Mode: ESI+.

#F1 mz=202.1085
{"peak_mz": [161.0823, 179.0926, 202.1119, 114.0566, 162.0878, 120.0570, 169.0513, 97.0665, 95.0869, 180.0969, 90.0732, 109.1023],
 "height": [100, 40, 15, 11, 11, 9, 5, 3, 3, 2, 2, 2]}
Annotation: The ion is C10H12N5+. (p = 0.99). Retention time: 0.2 min.

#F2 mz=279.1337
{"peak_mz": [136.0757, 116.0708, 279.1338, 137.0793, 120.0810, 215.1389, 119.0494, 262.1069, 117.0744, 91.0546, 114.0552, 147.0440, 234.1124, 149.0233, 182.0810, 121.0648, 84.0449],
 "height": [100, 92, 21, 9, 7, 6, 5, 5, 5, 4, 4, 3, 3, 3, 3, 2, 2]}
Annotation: Peaks explained: 136.0757 C8H10NO+, 120.0810 C8H10N+, 116.0708 C5H10NO2+. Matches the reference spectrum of tyrosyl-proline. Formula C14H18N2O4, ion [M+H]+, structure NC(Cc1ccc(O)cc1)C(=O)N1CCCC1C(=O)O. A positional isomer or stereoisomer could give the same spectrum. Belongs to Organic acids and derivatives > Carboxylic acids and derivatives. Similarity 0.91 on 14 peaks. Retention time: 0.6 min.

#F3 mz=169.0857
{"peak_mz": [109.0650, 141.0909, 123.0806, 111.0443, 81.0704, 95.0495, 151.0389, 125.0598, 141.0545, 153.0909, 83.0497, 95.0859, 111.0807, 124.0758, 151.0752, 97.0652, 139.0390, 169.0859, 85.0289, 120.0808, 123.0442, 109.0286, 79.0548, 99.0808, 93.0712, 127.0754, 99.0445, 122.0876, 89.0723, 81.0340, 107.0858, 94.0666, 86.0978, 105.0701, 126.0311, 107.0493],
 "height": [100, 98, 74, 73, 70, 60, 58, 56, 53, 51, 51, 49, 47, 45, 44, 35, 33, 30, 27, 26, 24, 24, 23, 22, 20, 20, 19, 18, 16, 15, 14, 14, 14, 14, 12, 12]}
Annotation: Main product ions: 141.0909 C8H13O2+, 109.0650 C7H9O+. Level 4: C9H13O3+. Retention time: 0.7 min.

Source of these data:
Sample origin: Homo sapiens
Instrument: Q Exactive
Run details: material: skin swab
Study: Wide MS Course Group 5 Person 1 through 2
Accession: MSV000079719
